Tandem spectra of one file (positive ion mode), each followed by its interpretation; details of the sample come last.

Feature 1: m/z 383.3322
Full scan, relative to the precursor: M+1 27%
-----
1) 383.3321 : 1000 C27H43O+ precursor
2) 365.3246 : 13 C27H41+ (H2O lost)
3) 341.2712 : 10
4) 170.8318 : 8
5) 157.1016 : 8 C12H13+
6) 144.8716 : 9
7) 103.9456 : 7
8) 95.0863 : 20 C7H11+
9) 93.0706 : 9 C7H9+
10) 90.9773 : 13
11) 81.0709 : 35 C6H9+
-----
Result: Ion formula C27H43O+; adduct and structure open. Class: Steroids and steroid derivatives. Retention 12.5 min. Energy setting: 25.
Structure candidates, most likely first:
3,5-cholestadien-7-one, CC(C)CCCC(C)C1CCC2C3C(=O)C=C4C=CCCC4(C)C3CCC12C as [M+H]+ 23%
7-Oxocholesterol, CC(C)CCCC(C)C1CCC2C3C(=O)C=C4CC(O)CCC4(C)C3CCC12C as [M+H-H2O]+ 10%
CC(C)CCCC(C)C1CCC2C3C(C=O)=C4C=CCCC4(C)C3CCC12C as [M+H]+ 9%
other 58%

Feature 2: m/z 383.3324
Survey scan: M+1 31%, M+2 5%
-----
1) 383.3319 : 1000 C27H43O+ precursor
2) 247.2415 : 7
3) 246.9461 : 11
4) 164.9202 : 6
5) 163.1491 : 7 C12H19+
6) 157.1019 : 10 C12H13+
7) 109.1021 : 10 C8H13+
8) 95.0862 : 17 C7H11+
9) 90.9773 : 9
10) 81.0709 : 37 C6H9+
-----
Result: Ion formula C27H43O+; adduct and structure open. Class: Steroids and steroid derivatives. Retention 12.4 min. Energy setting: 25.

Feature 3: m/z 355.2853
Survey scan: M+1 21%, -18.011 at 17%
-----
1) 355.2854 : 1000 C21H39O4+ precursor
2) 308.9023 : 103
3) 299.2581 : 81
4) 263.2390 : 106 C18H31O+ (C3H8O3 lost)
5) 248.0307 : 60
6) 245.2276 : 120 C18H29+
7) 161.1340 : 56 C12H17+
8) 155.1440 : 65 C10H19O+
9) 135.1177 : 72 C10H15+
10) 133.1026 : 60 C10H13+
11) 123.1181 : 105 C9H15+
12) 109.1022 : 183 C8H13+
13) 97.1020 : 209 C7H13+
14) 95.0864 : 213 C7H11+
15) 90.9777 : 135
16) 83.0864 : 142 C6H11+
17) 81.0709 : 188 C6H9+
-----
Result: Ion formula C21H39O4+; adduct and structure open. Retention 12.6 min. Energy setting: 25.

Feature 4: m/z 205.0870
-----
1) 149.0240 : 1000 C8H5O3+ (C4H8 lost)
-----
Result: Ion formula C12H13O3+; adduct and structure open. Retention 12.6 min. Energy setting: 25.
Structure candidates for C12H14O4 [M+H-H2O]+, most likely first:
Diethyl phthalate, CCOC(=O)c1ccccc1C(=O)OCC 27%
Monobutyl phthalate, CCCCOC(=O)c1ccccc1C(=O)O 3%
other 70%

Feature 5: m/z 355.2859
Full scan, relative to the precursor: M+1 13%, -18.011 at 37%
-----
1) 355.2865 : 1000 C21H39O4+ precursor
2) 308.9049 : 89
3) 299.2589 : 104
4) 285.0097 : 73
5) 263.2383 : 146 C18H31O+ (C3H8O3 lost)
6) 245.2281 : 96 C18H29+
7) 168.0108 : 68
8) 158.0637 : 52
9) 155.1446 : 76 C10H19O+
10) 151.1489 : 58 C11H19+
11) 144.8644 : 64
12) 137.1334 : 59 C10H17+
13) 125.0970 : 65 C8H13O+
14) 123.1177 : 102 C9H15+
15) 121.1021 : 95 C9H13+
16) 109.1021 : 171 C8H13+
17) 97.1020 : 145 C7H13+
18) 95.0865 : 188 C7H11+
19) 90.9776 : 49
20) 83.0866 : 179 C6H11+
21) 81.0708 : 211 C6H9+
-----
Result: Ion formula C21H39O4+; adduct and structure open. Retention 12.8 min. Energy setting: 25.

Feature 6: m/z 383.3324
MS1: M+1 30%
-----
1) 383.3320 : 1000 C27H43O+ precursor
2) 365.3214 : 10
3) 305.2488 : 9
4) 164.9218 : 12
5) 157.1008 : 11
6) 110.9210 : 7
7) 109.1019 : 12 C8H13+
8) 107.0496 : 8 C7H7O+
9) 95.0863 : 11 C7H11+
10) 90.9776 : 18
11) 81.0707 : 30 C6H9+
12) 79.0552 : 7 C6H7+
-----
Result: Ion formula C27H43O+; adduct and structure open. Class: Steroids and steroid derivatives. Retention 12.7 min. Energy setting: 25.
Structure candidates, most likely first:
3,5-cholestadien-7-one, CC(C)CCCC(C)C1CCC2C3C(=O)C=C4C=CCCC4(C)C3CCC12C as [M+H]+ 21%
CC(C)CCCC(C)C1CCC2C3=CC=C4CC(=O)CCC4(C)C3CCC21C as [M+H]+ 12%
7-Oxocholesterol, CC(C)CCCC(C)C1CCC2C3C(=O)C=C4CC(O)CCC4(C)C3CCC12C as [M+H-H2O]+ 6%
CC(C)CCCC(C)C1CCC2C3C(C=O)=C4C=CCCC4(C)C3CCC12C as [M+H]+ 5%
CC(C)CCCC(C)C1CCC2C3CC(=O)C4=CC=CCC4(C)C3CCC12C as [M+H]+ 3%
other 53%

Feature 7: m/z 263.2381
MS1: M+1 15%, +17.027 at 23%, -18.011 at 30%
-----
1) 263.2383 : 1000 C18H31O+ precursor
2) 245.2275 : 638 C18H29+ (H2O lost)
3) 227.1802 : 59
4) 175.1494 : 96 C13H19+ (C5H12O lost)
5) 165.1651 : 83 C12H21+ (C6H10O lost)
6) 164.9217 : 75
7) 163.1491 : 140 C12H19+
8) 161.1332 : 93 C12H17+
9) 149.1330 : 128 C11H17+
10) 147.1178 : 150 C11H15+
11) 135.1175 : 104 C10H15+
12) 133.1021 : 128 C10H13+
13) 123.1181 : 102 C9H15+
14) 121.1022 : 101 C9H13+
15) 119.0866 : 100 C9H11+
16) 109.1020 : 152 C8H13+
17) 107.0864 : 84 C8H11+
18) 105.0713 : 57 C8H9+
19) 95.0867 : 269 C7H11+
20) 83.0866 : 60 C6H11+
21) 81.0709 : 249 C6H9+
22) 80.9488 : 90
-----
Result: Ion formula C18H31O+; adduct and structure open. Class: Fatty Acyls. Retention 12.4 min. Energy setting: 25.

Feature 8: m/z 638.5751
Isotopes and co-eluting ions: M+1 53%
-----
1) 603.5370 : 490
2) 339.2906 : 1000
3) 265.2536 : 60
4) 135.1174 : 34
5) 121.1020 : 36
6) 95.0863 : 36
7) 83.0864 : 42 C6H11+
8) 81.0707 : 37
-----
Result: Head-group and chain ions give diacylglycerol: DG 18:1_18:1, C39H72O5, [M+NH4]+. Chain lengths come from the fragments; sn-positions and double-bond positions are open. Retention 12.5 min. Energy setting: 25.

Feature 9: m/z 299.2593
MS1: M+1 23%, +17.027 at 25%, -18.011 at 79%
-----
1) 299.2593 : 467 C18H35O3+ precursor
2) 263.2374 : 745
3) 257.1764 : 383
4) 253.2545 : 280
5) 245.2283 : 870 C18H29+ (3 H2O lost)
6) 179.1432 : 300
7) 165.1287 : 287
8) 164.9212 : 464
9) 155.1439 : 333 C10H19O+
10) 147.1178 : 327 C11H15+
11) 141.1282 : 384 C9H17O+
12) 133.1019 : 335 C10H13+
13) 123.1178 : 512 C9H15+
14) 121.1025 : 375 C9H13+
15) 119.0865 : 284 C9H11+
16) 111.1179 : 528 C8H15+
17) 109.1023 : 540 C8H13+
18) 107.0866 : 302 C8H11+
19) 97.1021 : 1000 C7H13+
20) 95.0866 : 907 C7H11+
21) 83.0863 : 836 C6H11+
22) 81.0709 : 742 C6H9+
-----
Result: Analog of FA 18:2; mass difference +18.0106, +H2O. Ion formula C18H35O3+. The scaffold is a hypothesis. Retention 12.9 min. Energy setting: 25.

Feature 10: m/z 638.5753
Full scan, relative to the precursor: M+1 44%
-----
1) 603.6486 : 35
2) 603.5377 : 756 C39H71O4+ (H2O + NH3 lost)
3) 341.3542 : 40
4) 341.3063 : 1000
5) 339.2910 : 199 C21H39O3+
6) 337.2747 : 894
7) 267.2689 : 47
8) 263.2382 : 78 C18H31O+
9) 245.2273 : 52
10) 227.1548 : 41
11) 137.1331 : 33
12) 135.1176 : 32
13) 123.1173 : 55 C9H15+
14) 109.1020 : 89 C8H13+
15) 107.0862 : 34
16) 97.1020 : 53 C7H13+
17) 95.0865 : 119 C7H11+
18) 85.1019 : 33
19) 83.0865 : 56 C6H11+
20) 81.0708 : 90 C6H9+
-----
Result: diacylglycerol; DG 18:0_18:2; C39H72O5; [M+NH4]+. Retention 12.7 min. Energy setting: 25.

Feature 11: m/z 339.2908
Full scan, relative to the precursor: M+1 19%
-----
1) 339.2906 : 1000 C21H39O3+ precursor
2) 279.2326 : 64
3) 265.2524 : 45
4) 253.7454 : 17
5) 247.2436 : 24 C18H31+ (C3H8O3 lost)
6) 227.1714 : 32
7) 163.1487 : 27 C12H19+
8) 149.1329 : 47 C11H17+
9) 139.1119 : 23 C9H15O+
10) 135.1176 : 69 C10H15+
11) 123.1173 : 39 C9H15+
12) 121.1019 : 101 C9H13+
13) 111.1174 : 38 C8H15+
14) 109.1021 : 84 C8H13+
15) 107.0863 : 37 C8H11+
16) 97.1020 : 95 C7H13+
17) 97.0656 : 20 C6H9O+
18) 95.0865 : 105 C7H11+
19) 93.0701 : 21 C7H9+
20) 85.1017 : 25 C6H13+
21) 83.0865 : 130 C6H11+
22) 81.0709 : 119 C6H9+
-----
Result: Ion formula C21H39O3+; adduct and structure open. Class: Glycerolipids. May be an in-source fragment. Retention 12.6 min. Energy setting: 25.

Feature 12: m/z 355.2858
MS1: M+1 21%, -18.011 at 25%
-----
1) 355.2874 : 1000 C21H39O4+ precursor
2) 321.0851 : 85
3) 308.9029 : 178
4) 285.0116 : 137
5) 263.2401 : 128 C18H31O+ (C3H8O3 lost)
6) 245.2282 : 228 C18H29+
7) 155.1445 : 97 C10H19O+
8) 151.1480 : 90
9) 149.1344 : 104 C11H17+
10) 144.8696 : 87
11) 141.1285 : 113 C9H17O+
12) 135.1166 : 112
13) 129.0554 : 98 C6H9O3+
14) 123.1176 : 160 C9H15+
15) 121.1020 : 96 C9H13+
16) 111.1177 : 95 C8H15+
17) 109.1021 : 233 C8H13+
18) 97.1022 : 211 C7H13+
19) 95.0866 : 307 C7H11+
20) 90.9778 : 88
21) 83.0864 : 206 C6H11+
22) 81.0709 : 337 C6H9+
-----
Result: Ion formula C21H39O4+; adduct and structure open. Retention 12.4 min. Energy setting: 25.

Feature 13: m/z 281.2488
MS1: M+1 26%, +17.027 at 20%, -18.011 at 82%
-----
1) 281.2469 : 314 C18H33O2+ precursor
2) 263.2379 : 800
3) 263.2025 : 363
4) 245.2273 : 996
5) 161.1336 : 386
6) 151.1127 : 364 C10H15O+
7) 151.0299 : 403
8) 150.0272 : 375
9) 149.1337 : 367 C11H17+
10) 147.1173 : 382 C11H15+
11) 137.1332 : 334 C10H17+
12) 133.1019 : 372 C10H13+
13) 123.1175 : 567 C9H15+
14) 121.1022 : 440 C9H13+
15) 119.0862 : 328 C9H11+
16) 111.1175 : 493 C8H15+
17) 109.1021 : 710 C8H13+
18) 97.1022 : 925 C7H13+
19) 95.0866 : 1000 C7H11+
20) 83.0865 : 841 C6H11+
21) 82.9457 : 554
22) 81.0709 : 1000 C6H9+
-----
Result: Ion formula C18H33O2+; adduct and structure open. Class: Fatty Acyls. Retention 12.5 min. Energy setting: 25.

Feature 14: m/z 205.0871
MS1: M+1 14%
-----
1) 149.0240 : 1000 C8H5O3+ (C4H8 lost)
2) 84.9606 : 33
-----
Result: Ion formula C12H13O3+; adduct and structure open. Retention 12.7 min. Energy setting: 25.

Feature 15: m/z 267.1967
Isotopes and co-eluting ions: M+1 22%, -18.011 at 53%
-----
1) 267.1960 : 997 C16H27O3+ precursor
2) 249.2153 : 134
3) 249.1862 : 1000 C16H25O2+ (H2O lost)
4) 239.2016 : 219
5) 231.2117 : 115
6) 231.1752 : 126
7) 221.1909 : 292 C15H25O+ (CH2O2 lost)
8) 165.1278 : 124 C11H17O+
9) 151.1123 : 138 C10H15O+
10) 147.1177 : 132 C11H15+
11) 133.1014 : 141 C10H13+
12) 123.1174 : 151 C9H15+
13) 123.0811 : 129 C8H11O+
14) 121.1022 : 155 C9H13+
15) 119.0864 : 143 C9H11+
16) 111.0816 : 113 C7H11O+
17) 109.1018 : 207 C8H13+
18) 107.0863 : 115 C8H11+
19) 95.0864 : 314 C7H11+
20) 93.0708 : 139 C7H9+
21) 83.0863 : 134 C6H11+
22) 81.0708 : 224 C6H9+
-----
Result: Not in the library, but it fragments like FA 18:2;O offset by -30.0470 = -C2H6. Likely C16H26O3, observed as [M+H]+. The link is tentative. Retention 12.7 min. Energy setting: 25.

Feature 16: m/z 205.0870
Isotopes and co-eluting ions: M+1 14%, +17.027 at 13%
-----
1) 149.0240 : 1000 C8H5O3+ (C4H8 lost)
-----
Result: Ion formula C12H13O3+; adduct and structure open. Retention 12.9 min. Energy setting: 25.
Structure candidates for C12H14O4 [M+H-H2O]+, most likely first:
Diethyl phthalate, CCOC(=O)c1ccccc1C(=O)OCC 27%
Monobutyl phthalate, CCCCOC(=O)c1ccccc1C(=O)O 3%
other 70%

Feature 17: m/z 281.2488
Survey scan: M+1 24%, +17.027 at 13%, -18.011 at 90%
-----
1) 281.2453 : 252
2) 263.2376 : 614
3) 263.2019 : 350
4) 245.2267 : 810
5) 161.1334 : 322
6) 151.0286 : 384
7) 150.0276 : 324
8) 149.0238 : 300
9) 147.1173 : 373 C11H15+
10) 135.1172 : 258 C10H15+
11) 133.1018 : 330 C10H13+
12) 123.1179 : 259 C9H15+
13) 121.1014 : 277 C9H13+
14) 119.0862 : 262 C9H11+
15) 111.1178 : 330 C8H15+
16) 109.1020 : 603 C8H13+
17) 107.0863 : 257 C8H11+
18) 97.1020 : 732 C7H13+
19) 95.0864 : 1000 C7H11+
20) 83.0863 : 640 C6H11+
21) 82.9459 : 808
22) 81.0709 : 779 C6H9+
-----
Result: Ion formula C18H33O2+; adduct and structure open. Retention 12.6 min. Energy setting: 25.

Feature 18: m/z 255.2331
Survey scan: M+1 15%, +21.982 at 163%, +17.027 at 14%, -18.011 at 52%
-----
1) 255.2316 : 366 C16H31O2+ precursor
2) 237.2222 : 356
3) 237.1854 : 566
4) 219.2118 : 988 C16H27+ (2 H2O lost)
5) 191.1070 : 318
6) 163.1496 : 407
7) 149.1335 : 629
8) 135.1175 : 902 C10H15+
9) 125.0974 : 410 C8H13O+
10) 123.1178 : 459 C9H15+
11) 121.1021 : 570 C9H13+
12) 111.1175 : 265 C8H15+
13) 111.0450 : 317
14) 109.1022 : 603 C8H13+
15) 107.0865 : 416 C8H11+
16) 99.0812 : 268 C6H11O+
17) 98.9851 : 278
18) 97.1020 : 642 C7H13+
19) 97.0659 : 380 C6H9O+
20) 95.0863 : 805 C7H11+
21) 83.0864 : 697 C6H11+
22) 81.0710 : 1000 C6H9+
-----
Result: Ion formula C16H31O2+; adduct and structure open. Retention 12.8 min. Energy setting: 25.

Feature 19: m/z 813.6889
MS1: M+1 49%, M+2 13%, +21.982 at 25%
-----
1) 184.0741 : 1000 C5H15NO4P+
2) 86.0974 : 47 C5H12N+
-----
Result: [M+H]+ of SM 42:2;O2, C47H93N2O6P. Retention 12.7 min. Energy setting: 25.

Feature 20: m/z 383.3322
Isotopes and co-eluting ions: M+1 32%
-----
1) 383.3319 : 1000 C27H43O+ precursor
2) 365.3236 : 12 C27H41+ (H2O lost)
3) 247.2413 : 10
4) 246.9460 : 14
5) 178.9578 : 10
6) 164.9210 : 16
7) 157.1017 : 9 C12H13+
8) 109.1021 : 12 C8H13+
9) 107.0502 : 11 C7H7O+
10) 97.1020 : 11 C7H13+
11) 95.0861 : 13 C7H11+
12) 90.9775 : 17
13) 87.9787 : 7
14) 81.0708 : 38 C6H9+
-----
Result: Ion formula C27H43O+; adduct and structure open. Class: Steroids and steroid derivatives. Retention 12.6 min. Energy setting: 25.
Structure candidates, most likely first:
3,5-cholestadien-7-one, CC(C)CCCC(C)C1CCC2C3C(=O)C=C4C=CCCC4(C)C3CCC12C as [M+H]+ 21%
CC(C)CCCC(C)C1CCC2C3=CC=C4CC(=O)CCC4(C)C3CCC21C as [M+H]+ 12%
7-Oxocholesterol, CC(C)CCCC(C)C1CCC2C3C(=O)C=C4CC(O)CCC4(C)C3CCC12C as [M+H-H2O]+ 6%
CC(C)CCCC(C)C1CCC2C3C(C=O)=C4C=CCCC4(C)C3CCC12C as [M+H]+ 5%
CC(C)CCCC(C)C1CCC2C3CC(=O)C4=CC=CCC4(C)C3CCC12C as [M+H]+ 3%
other 53%

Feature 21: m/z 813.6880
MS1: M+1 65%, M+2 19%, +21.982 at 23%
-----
1) 184.0742 : 1000 C5H15NO4P+
2) 86.0974 : 44 C5H12N+
-----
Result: [M+H]+ of SM 42:2;O2, C47H93N2O6P. Retention 12.6 min. Energy setting: 25.

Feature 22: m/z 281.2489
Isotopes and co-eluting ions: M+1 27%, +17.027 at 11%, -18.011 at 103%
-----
1) 263.2354 : 653
2) 263.2015 : 383
3) 263.1654 : 343
4) 245.2268 : 791
5) 161.1333 : 408
6) 151.1129 : 336 C10H15O+
7) 151.0292 : 390
8) 150.0273 : 513
9) 149.1338 : 314 C11H17+
10) 149.0240 : 356
11) 147.1179 : 337 C11H15+
12) 135.1176 : 306 C10H15+
13) 133.1019 : 318 C10H13+
14) 123.1178 : 445 C9H15+
15) 111.1177 : 375 C8H15+
16) 109.1021 : 534 C8H13+
17) 97.1019 : 745 C7H13+
18) 95.0865 : 1000 C7H11+
19) 93.0707 : 260 C7H9+
20) 83.0864 : 858 C6H11+
21) 82.9458 : 983
22) 81.0708 : 759 C6H9+
-----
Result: Ion formula C18H33O2+; adduct and structure open. Retention 12.8 min. Energy setting: 25.

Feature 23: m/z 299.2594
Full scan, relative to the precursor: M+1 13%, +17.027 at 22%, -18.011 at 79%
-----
1) 299.2594 : 408 C18H35O3+ precursor
2) 263.2377 : 675
3) 257.1766 : 547
4) 245.2274 : 750
5) 179.1427 : 301
6) 175.1492 : 255
7) 165.1278 : 350
8) 164.9212 : 255
9) 161.1333 : 308 C12H17+
10) 155.1435 : 414 C10H19O+
11) 147.1175 : 277 C11H15+
12) 141.1281 : 375 C9H17O+
13) 133.1025 : 312 C10H13+
14) 123.1177 : 453 C9H15+
15) 121.1016 : 279 C9H13+
16) 111.1180 : 434 C8H15+
17) 109.1019 : 713 C8H13+
18) 97.1017 : 1000 C7H13+
19) 95.0864 : 925 C7H11+
20) 93.0706 : 314 C7H9+
21) 83.0866 : 806 C6H11+
22) 81.0711 : 871 C6H9+
-----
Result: Ion formula C18H35O3+; adduct and structure open. Retention 12.4 min. Energy setting: 25.

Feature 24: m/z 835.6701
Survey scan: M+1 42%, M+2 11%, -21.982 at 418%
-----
1) 835.6697 : 350 C47H93N2NaO6P+ precursor
2) 776.5953 : 688
3) 652.6039 : 1000 C42H79NNaO2+
4) 228.0738 : 45
5) 146.9826 : 95 C2H5NaO4P+
6) 86.0974 : 107 C5H12N+
-----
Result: [M+Na]+ of SM 42:2;O2, C47H93N2O6P. Retention 12.6 min. Energy setting: 25.

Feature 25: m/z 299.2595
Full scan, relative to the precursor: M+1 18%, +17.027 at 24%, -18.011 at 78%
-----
1) 299.2595 : 509 C18H35O3+ precursor
2) 263.2375 : 705
3) 245.2281 : 775 C18H29+ (3 H2O lost)
4) 175.1492 : 428
5) 164.9215 : 584
6) 161.1333 : 346 C12H17+
7) 155.1439 : 401 C10H19O+
8) 151.1129 : 286 C10H15O+
9) 147.1174 : 322 C11H15+
10) 141.1275 : 297
11) 135.1175 : 356 C10H15+
12) 133.1019 : 403 C10H13+
13) 123.1178 : 508 C9H15+
14) 119.0862 : 305 C9H11+
15) 111.1176 : 624 C8H15+
16) 109.1021 : 695 C8H13+
17) 107.0864 : 314 C8H11+
18) 97.1022 : 1000 C7H13+
19) 95.0866 : 901 C7H11+
20) 85.1023 : 342 C6H13+
21) 83.0864 : 831 C6H11+
22) 81.0709 : 962 C6H9+
-----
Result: Level 3: related to FA 18:2, with +H2O (+18.0106 Da). Ion formula C18H35O3+. The formula is firmer than the structure. Retention 12.8 min. Energy setting: 25.

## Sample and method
Sample origin: Mus musculus
Instrument: Thermo Q Exactive Plus Orbitrap
Genotype: wild type
Material: liver
Time: 16 weeks
Method: positive mode, reversed phase C18
Treatment: normal diet
Sample: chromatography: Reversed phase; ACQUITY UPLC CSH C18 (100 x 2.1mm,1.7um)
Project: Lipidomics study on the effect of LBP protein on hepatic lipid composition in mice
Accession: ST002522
